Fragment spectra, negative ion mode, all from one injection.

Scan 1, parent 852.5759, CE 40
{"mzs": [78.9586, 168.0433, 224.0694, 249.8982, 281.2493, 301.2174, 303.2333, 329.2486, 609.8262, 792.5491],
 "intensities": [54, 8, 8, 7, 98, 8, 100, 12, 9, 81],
 "ann": ["O3P-", "C4H11NO4P-", "C7H15NO5P-", "", "C18H33O2-", "C20H29O2-", "C20H31O2-", "C22H33O2-", "", ""]}
Annotation?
Likely formula C46H82NO8P ([M+HCOO]-, ion C47H83NO10P-). Class: Glycerophospholipids. Estimated probability 0.99. Retention time: 15.2 min.

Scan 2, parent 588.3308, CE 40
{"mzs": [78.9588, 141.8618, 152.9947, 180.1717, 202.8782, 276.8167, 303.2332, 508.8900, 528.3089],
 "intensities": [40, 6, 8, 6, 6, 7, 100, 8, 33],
 "ann": ["O3P-", "", "", "", "", "", "C20H31O2-", "", "C27H47NO7P-"]}
Best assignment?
lysophosphatidylcholine; LPC 20:4; C28H50NO7P; [M+HCOO]-. Retention time: 13.0 min.

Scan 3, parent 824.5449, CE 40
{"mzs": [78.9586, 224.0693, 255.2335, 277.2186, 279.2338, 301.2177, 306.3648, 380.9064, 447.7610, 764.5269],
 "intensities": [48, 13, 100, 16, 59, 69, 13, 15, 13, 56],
 "ann": ["O3P-", "C7H15NO5P-", "C16H31O2-", "", "C18H31O2-", "C20H29O2-", "", "", "", ""]}
Best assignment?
Lipid: PC 16:0_20:5 (C44H78NO8P, [M+HCOO]-). Retention time: 14.2 min.

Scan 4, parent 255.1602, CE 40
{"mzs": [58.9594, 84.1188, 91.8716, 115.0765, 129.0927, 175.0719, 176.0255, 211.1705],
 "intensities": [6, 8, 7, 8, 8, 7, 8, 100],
 "ann": ["", "", "", "C6H11O2-", "C7H13O2-", "", "", "C13H23O2-"]}
Best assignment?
Likely formula C14H24O4 ([M-H]-, ion C14H23O4-). Estimated probability 0.90. Retention time: 13.1 min.

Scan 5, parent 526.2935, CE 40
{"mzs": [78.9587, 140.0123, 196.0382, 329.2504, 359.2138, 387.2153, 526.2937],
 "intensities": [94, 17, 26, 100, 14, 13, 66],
 "ann": ["O3P-", "C2H7NO4P-", "C5H11NO5P-", "", "", "", "C27H45NO7P- precursor"]}
Identity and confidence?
[M-H]- of LPE 22:5, C27H46NO7P (rule-based lipid annotation). Retention time: 13.3 min.

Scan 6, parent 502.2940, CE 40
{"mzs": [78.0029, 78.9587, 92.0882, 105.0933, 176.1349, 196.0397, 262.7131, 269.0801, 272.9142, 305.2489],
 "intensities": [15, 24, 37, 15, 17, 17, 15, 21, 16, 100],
 "ann": ["", "O3P-", "", "", "", "", "", "C9H18O7P-", "", "C20H33O2-"]}
Identity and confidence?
Level 3: LPE 20:3 | C25H46NO7P | [M-H]-. Retention time: 13.4 min.

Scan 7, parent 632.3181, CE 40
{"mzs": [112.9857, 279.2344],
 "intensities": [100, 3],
 "ann": ["C2H2NaO4-", ""]}
Annotation?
The ion is C28H52NNaO11P-. Another ion of the same compound would help confirm this. Estimated probability 0.96. Retention time: 13.2 min.

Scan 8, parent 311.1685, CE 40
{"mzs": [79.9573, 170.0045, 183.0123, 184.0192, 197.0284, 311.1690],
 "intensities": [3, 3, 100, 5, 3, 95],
 "ann": ["", "", "C8H7O3S-", "", "", "C17H27O3S- precursor"]}
Identity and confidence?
Likely formula C17H28O3S ([M-H]-, ion C17H27O3S-). Class: Benzene and substituted derivatives. Estimated probability 0.99. Retention time: 13.7 min.
Possible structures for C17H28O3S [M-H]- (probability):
4-undecan-3-ylbenzenesulfonic acid, CCCCCCCCC(CC)c1ccc(S(=O)(=O)O)cc1 (0.13)
4-undecan-6-ylbenzenesulfonic acid, CCCCCC(CCCCC)c1ccc(S(=O)(=O)O)cc1 (0.11)
C11-LAS, CCCCCCC(CCCC)c1ccc(S(=O)(=O)O)cc1 (0.07)
4-undecan-2-ylbenzenesulfonic acid, CCCCCCCCCC(C)c1ccc(S(=O)(=O)O)cc1 (0.07)
something else (0.62)

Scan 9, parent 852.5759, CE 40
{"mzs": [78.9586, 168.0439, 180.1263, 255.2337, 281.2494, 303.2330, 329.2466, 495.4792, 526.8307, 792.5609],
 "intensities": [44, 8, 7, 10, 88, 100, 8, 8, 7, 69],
 "ann": ["O3P-", "C4H11NO4P-", "", "C16H31O2-", "C18H33O2-", "C20H31O2-", "", "C32H63O3-", "", ""]}
What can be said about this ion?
Likely formula C46H82NO8P ([M+HCOO]-, ion C47H83NO10P-). Class: Glycerophospholipids. Estimated probability 0.98. Retention time: 14.9 min.

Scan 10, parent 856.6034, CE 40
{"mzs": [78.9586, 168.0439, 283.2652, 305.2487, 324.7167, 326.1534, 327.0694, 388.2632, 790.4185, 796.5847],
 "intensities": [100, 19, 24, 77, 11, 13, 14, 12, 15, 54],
 "ann": ["O3P-", "C4H11NO4P-", "C18H35O2-", "C20H33O2-", "", "C16H25NO4P-", "", "C20H39NO4P-", "", "C45H83NO8P-"]}
Identity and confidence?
[M+HCOO]- of PC 18:0_20:3, C46H86NO8P (rule-based lipid annotation). Retention time: 14.2 min.

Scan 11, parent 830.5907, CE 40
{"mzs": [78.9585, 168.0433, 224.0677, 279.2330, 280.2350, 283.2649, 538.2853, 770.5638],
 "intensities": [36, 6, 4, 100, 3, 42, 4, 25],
 "ann": ["O3P-", "C4H11NO4P-", "", "C18H31O2-", "", "C18H35O2-", "", ""]}
Which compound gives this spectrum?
Likely formula C44H84NO8P ([M+HCOO]-, ion C45H85NO10P-). Class: Glycerophospholipids. Estimated probability 1.00. Retention time: 13.9 min.

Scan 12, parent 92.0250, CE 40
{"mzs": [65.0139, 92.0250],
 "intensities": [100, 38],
 "ann": ["C3HN2-", "C4H2N3- precursor"]}
Best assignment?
Likely formula C4H3N3 ([M-H]-, ion C4H2N3-). Estimated probability 0.97. Retention time: 14.3 min.

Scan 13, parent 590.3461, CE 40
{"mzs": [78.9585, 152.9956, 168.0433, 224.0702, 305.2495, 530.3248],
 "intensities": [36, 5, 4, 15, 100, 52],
 "ann": ["O3P-", "C3H6O5P-", "C4H11NO4P-", "C7H15NO5P-", "C20H33O2-", "C27H49NO7P-"]}
Best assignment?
Fragments are those of a lysophosphatidylcholine. Mass fits LPC 20:3, C28H52NO7P, as [M+HCOO]-. Retention time: 13.5 min.

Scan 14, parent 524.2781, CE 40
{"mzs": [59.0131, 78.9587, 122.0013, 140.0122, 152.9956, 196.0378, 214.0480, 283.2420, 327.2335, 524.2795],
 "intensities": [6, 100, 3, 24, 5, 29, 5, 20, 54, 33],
 "ann": ["C2H3O2-", "O3P-", "", "C2H7NO4P-", "C3H6O5P-", "C5H11NO5P-", "C5H13NO6P-", "", "C22H31O2-", "C27H43NO7P- precursor"]}
Best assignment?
Fragments are those of a lysophosphatidylethanolamine. Mass fits LPE 22:6, C27H44NO7P, as [M-H]-. Retention time: 13.1 min.

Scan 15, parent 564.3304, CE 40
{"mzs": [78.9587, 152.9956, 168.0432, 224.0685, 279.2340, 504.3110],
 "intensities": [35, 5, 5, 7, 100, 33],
 "ann": ["O3P-", "C3H6O5P-", "C4H11NO4P-", "C7H15NO5P-", "C18H31O2-", "C25H47NO7P-"]}
Which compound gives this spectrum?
Lipid: LPC 18:2 (C26H50NO7P, [M+HCOO]-). Retention time: 13.2 min.

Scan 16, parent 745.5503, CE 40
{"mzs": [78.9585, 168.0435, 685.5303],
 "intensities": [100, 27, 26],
 "ann": ["O3P-", "C4H11NO4P-", "C38H74N2O6P-"]}
Identity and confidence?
Likely formula C39H77N2O6P ([M+HCOO]-, ion C40H78N2O8P-). Class: Sphingolipids. Estimated probability 1.00. Retention time: 14.2 min.

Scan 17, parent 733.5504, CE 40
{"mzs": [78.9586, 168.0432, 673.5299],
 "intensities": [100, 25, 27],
 "ann": ["O3P-", "C4H11NO4P-", "C37H74N2O6P-"]}
What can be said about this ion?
SM 33:1;O2, C38H77N2O6P, [M+HCOO]-; sphingomyelin by its class-specific fragments. Retention time: 15.9 min.

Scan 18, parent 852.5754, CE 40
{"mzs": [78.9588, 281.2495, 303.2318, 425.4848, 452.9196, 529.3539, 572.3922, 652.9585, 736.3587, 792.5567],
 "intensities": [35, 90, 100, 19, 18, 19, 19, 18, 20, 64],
 "ann": ["O3P-", "C18H33O2-", "", "", "", "C32H49O6-", "C27H59NO9P-", "", "", "C45H79NO8P-"]}
Best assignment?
PC 18:1_20:4, C46H82NO8P, [M+HCOO]-; phosphatidylcholine by its class-specific fragments. Double-bond positions are not determined. Retention time: 14.2 min.

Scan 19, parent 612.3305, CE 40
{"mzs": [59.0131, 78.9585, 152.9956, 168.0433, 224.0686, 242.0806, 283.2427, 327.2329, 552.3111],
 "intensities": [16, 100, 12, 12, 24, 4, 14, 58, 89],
 "ann": ["C2H3O2-", "O3P-", "C3H6O5P-", "C4H11NO4P-", "C7H15NO5P-", "C7H17NO6P-", "C21H31-", "C22H31O2-", "C29H47NO7P-"]}
Identity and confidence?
Lipid: LPC 22:6 (C30H50NO7P, [M+HCOO]-). Retention time: 13.1 min.

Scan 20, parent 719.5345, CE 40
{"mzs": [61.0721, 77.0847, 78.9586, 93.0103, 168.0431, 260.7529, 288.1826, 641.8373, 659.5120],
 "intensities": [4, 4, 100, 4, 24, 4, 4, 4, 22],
 "ann": ["", "", "O3P-", "", "C4H11NO4P-", "", "C14H26NO5-", "", "C36H72N2O6P-"]}
Which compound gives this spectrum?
SM 32:1;O2, C37H75N2O6P, [M+HCOO]-; sphingomyelin by its class-specific fragments. Retention time: 13.5 min.

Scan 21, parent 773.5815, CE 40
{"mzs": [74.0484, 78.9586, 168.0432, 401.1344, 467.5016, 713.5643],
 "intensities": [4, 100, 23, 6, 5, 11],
 "ann": ["", "O3P-", "C4H11NO4P-", "", "", ""]}
Which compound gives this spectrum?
Likely formula C41H81N2O6P ([M+HCOO]-, ion C42H82N2O8P-). Class: Sphingolipids. Estimated probability 0.98. Retention time: 14.5 min.

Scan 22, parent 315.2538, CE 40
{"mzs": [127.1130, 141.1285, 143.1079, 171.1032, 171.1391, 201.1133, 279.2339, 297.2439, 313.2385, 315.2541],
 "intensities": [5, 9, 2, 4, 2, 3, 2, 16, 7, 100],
 "ann": ["C8H15O-", "C9H17O-", "", "C9H15O3-", "C10H19O2-", "C10H17O4-", "C18H31O2-", "C18H33O3-", "", "C18H35O4- precursor"]}
What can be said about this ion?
Putatively 9,10-Dihydroxystearic acid (C18H36O4, [M-H]-): CCCCCCCCC(O)C(O)CCCCCCCC(=O)O Branching and double-bond position are not determined by this spectrum. Compound class: Lipids and lipid-like molecules / Fatty Acyls. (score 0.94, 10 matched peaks). Retention time: 13.0 min.

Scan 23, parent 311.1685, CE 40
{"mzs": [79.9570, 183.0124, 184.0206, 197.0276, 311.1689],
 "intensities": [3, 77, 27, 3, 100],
 "ann": ["", "C8H7O3S-", "C8H8O3S-•", "", "C17H27O3S- precursor"]}
Identity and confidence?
Likely formula C17H28O3S ([M-H]-, ion C17H27O3S-). Class: Benzene and substituted derivatives. Estimated probability 0.99. Retention time: 14.0 min.
Possible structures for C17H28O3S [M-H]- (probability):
4-undecan-3-ylbenzenesulfonic acid, CCCCCCCCC(CC)c1ccc(S(=O)(=O)O)cc1 (0.13)
4-undecan-6-ylbenzenesulfonic acid, CCCCCC(CCCCC)c1ccc(S(=O)(=O)O)cc1 (0.11)
C11-LAS, CCCCCCC(CCCC)c1ccc(S(=O)(=O)O)cc1 (0.07)
4-undecan-2-ylbenzenesulfonic acid, CCCCCCCCCC(C)c1ccc(S(=O)(=O)O)cc1 (0.07)
something else (0.62)

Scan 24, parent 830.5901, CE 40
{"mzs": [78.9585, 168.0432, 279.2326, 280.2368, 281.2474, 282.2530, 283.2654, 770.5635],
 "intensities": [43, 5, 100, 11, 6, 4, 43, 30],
 "ann": ["O3P-", "C4H11NO4P-", "C18H31O2-", "", "", "", "", ""]}
Identity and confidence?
Likely formula C44H84NO8P ([M+HCOO]-, ion C45H85NO10P-). Class: Glycerophospholipids. Estimated probability 0.99. Retention time: 15.9 min.

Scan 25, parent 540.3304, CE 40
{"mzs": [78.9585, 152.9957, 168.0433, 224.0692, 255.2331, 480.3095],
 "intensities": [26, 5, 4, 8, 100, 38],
 "ann": ["O3P-", "C3H6O5P-", "", "C7H15NO5P-", "C16H31O2-", "C23H47NO7P-"]}
Identity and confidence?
LPC 16:0, C24H50NO7P, [M+HCOO]-; lysophosphatidylcholine by its class-specific fragments. Retention time: 13.6 min.

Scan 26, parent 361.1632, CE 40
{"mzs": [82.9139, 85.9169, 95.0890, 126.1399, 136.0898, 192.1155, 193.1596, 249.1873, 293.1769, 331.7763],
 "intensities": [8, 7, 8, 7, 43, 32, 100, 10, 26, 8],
 "ann": ["", "", "", "", "C9H12O-•", "C12H16O2-•", "C13H21O-", "", "C17H25O4-", ""]}
Identity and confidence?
Likely formula C17H26O4 ([M-H+HCOONa]-, ion C18H26NaO6-). Another ion of the same compound would help confirm this. Estimated probability 0.92. Retention time: 12.8 min.

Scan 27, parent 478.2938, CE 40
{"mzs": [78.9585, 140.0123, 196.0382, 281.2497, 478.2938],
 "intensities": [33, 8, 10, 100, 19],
 "ann": ["O3P-", "C2H7NO4P-", "C5H11NO5P-", "C18H33O2-", "C23H45NO7P- precursor"]}
Identity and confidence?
Lipid: LPE 18:1 (C23H46NO7P, [M-H]-). Retention time: 13.6 min.

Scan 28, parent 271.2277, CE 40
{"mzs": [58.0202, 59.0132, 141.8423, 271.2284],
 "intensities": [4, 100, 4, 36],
 "ann": ["", "C2H3O2-", "", "C16H31O3- precursor"]}
Annotation?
The ion is C16H31O3-. Estimated probability 0.92. Retention time: 15.1 min.

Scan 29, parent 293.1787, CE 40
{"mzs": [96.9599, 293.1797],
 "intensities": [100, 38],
 "ann": ["HO4S-", "C14H29O4S- precursor"]}
Identity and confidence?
Likely formula C14H30O4S ([M-H]-, ion C14H29O4S-). Class: Organic sulfuric acids and derivatives. Estimated probability 0.98. Retention time: 14.2 min.
Possible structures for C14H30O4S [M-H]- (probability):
Myristyl sulfate, CCCCCCCCCCCCCCOS(=O)(=O)O (0.30)
sodium-tetradecyl-sulfate, CCCCC(CC)CCC(CC(C)C)OS(=O)(=O)O (0.29)
something else (0.41)

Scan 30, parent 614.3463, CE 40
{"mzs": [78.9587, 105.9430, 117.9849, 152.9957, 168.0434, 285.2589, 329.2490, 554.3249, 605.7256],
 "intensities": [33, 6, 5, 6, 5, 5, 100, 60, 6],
 "ann": ["O3P-", "", "", "C3H6O5P-", "C4H11NO4P-", "C21H33-", "C22H33O2-", "C29H49NO7P-", ""]}
Annotation?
Fragments are those of a lysophosphatidylcholine. Mass fits LPC 22:5, C30H52NO7P, as [M+HCOO]-. The chain is known only by its carbons and double bonds. Retention time: 13.2 min.

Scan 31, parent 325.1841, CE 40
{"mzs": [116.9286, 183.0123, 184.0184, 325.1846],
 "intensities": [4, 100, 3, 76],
 "ann": ["", "C8H7O3S-", "", "C18H29O3S- precursor"]}
Best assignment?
Likely formula C18H30O3S ([M-H]-, ion C18H29O3S-). Class: Benzene and substituted derivatives. Estimated probability 0.99. Retention time: 14.3 min.
Possible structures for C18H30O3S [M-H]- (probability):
4-dodecan-2-ylbenzenesulfonic acid, CCCCCCCCCCC(C)c1ccc(S(=O)(=O)O)cc1 (0.24)
4-dodecan-3-ylbenzenesulfonic acid, CCCCCCCCCC(CC)c1ccc(S(=O)(=O)O)cc1 (0.23)
Dodecylbenzenesulfonic acid, CCCCCCCCCCCCc1ccc(S(=O)(=O)O)cc1 (0.05)
something else (0.48)

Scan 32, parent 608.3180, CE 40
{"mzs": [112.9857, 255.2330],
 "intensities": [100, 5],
 "ann": ["C2H2NaO4-", "C16H31O2-"]}
Identity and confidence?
The ion is C26H52NNaO11P-. Another ion of the same compound would help confirm this. Estimated probability 0.98. Retention time: 13.6 min.

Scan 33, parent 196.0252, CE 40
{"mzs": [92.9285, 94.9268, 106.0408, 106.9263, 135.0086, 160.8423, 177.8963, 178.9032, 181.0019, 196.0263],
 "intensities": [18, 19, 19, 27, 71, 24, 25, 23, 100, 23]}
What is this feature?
Likely formula C8H7NO5 ([M-H]-, ion C8H6NO5-). Class: Benzene and substituted derivatives. Estimated probability 0.97. Retention time: 14.6 min.
Possible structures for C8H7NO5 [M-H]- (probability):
5-Nitrovanillin, COc1cc(C=O)cc([N+](=O)[O-])c1O (0.33)
(4-hydroxy-3-methoxyphenyl)-nitromethanone, COc1cc(C(=O)[N+](=O)[O-])ccc1O (0.11)
(2-hydroxy-3-methoxyphenyl)-nitromethanone, COc1cccc(C(=O)[N+](=O)[O-])c1O (0.03)
something else (0.53)

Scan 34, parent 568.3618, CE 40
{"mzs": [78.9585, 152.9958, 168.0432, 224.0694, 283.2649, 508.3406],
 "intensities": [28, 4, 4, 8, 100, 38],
 "ann": ["O3P-", "", "C4H11NO4P-", "C7H15NO5P-", "C18H35O2-", "C25H51NO7P-"]}
Which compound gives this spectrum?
Fragments are those of a lysophosphatidylcholine. Mass fits LPC 18:0, C26H54NO7P, as [M+HCOO]-. Retention time: 14.7 min.

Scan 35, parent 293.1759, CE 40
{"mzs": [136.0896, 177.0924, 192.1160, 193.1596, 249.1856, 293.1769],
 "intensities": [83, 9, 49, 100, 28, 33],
 "ann": ["C9H12O-•", "C11H13O2-", "C12H16O2-•", "C13H21O-", "C16H25O2-", "C17H25O4- precursor"]}
Which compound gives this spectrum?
Likely formula C17H26O4 ([M-H]-, ion C17H25O4-). Estimated probability 0.98. Retention time: 13.1 min.

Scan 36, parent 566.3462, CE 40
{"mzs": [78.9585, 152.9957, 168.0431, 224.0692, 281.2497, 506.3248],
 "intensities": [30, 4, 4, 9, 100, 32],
 "ann": ["O3P-", "", "C4H11NO4P-", "C7H15NO5P-", "C18H33O2-", "C25H49NO7P-"]}
Best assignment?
Fragments are those of a lysophosphatidylcholine. Mass fits LPC 18:1, C26H52NO7P, as [M+HCOO]-. Retention time: 13.8 min.

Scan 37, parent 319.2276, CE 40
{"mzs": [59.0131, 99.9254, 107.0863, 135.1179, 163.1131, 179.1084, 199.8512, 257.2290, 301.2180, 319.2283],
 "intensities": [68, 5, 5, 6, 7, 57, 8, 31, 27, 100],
 "ann": ["C2H3O2-", "", "C8H11-", "C10H15-", "C11H15O-", "C11H15O2-", "", "", "C20H29O2-", "C20H31O3- precursor"]}
Which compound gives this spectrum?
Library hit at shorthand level: FA 20:4;O | C20H32O3 | [M-H]-. Belongs to fatty acid. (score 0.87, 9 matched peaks). Retention time: 13.9 min.

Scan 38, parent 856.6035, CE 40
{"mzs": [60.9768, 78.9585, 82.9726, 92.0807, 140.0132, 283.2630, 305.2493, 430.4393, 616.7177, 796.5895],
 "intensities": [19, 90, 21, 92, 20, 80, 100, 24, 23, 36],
 "ann": ["", "O3P-", "", "", "", "", "C20H33O2-", "", "", ""]}
Identity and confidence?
phosphatidylcholine; PC 18:0_20:3; C46H86NO8P; [M+HCOO]-. Retention time: 13.8 min.

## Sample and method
Species: Canis lupus familiaris
Acquired on: Thermo Q Exactive Orbitrap
Run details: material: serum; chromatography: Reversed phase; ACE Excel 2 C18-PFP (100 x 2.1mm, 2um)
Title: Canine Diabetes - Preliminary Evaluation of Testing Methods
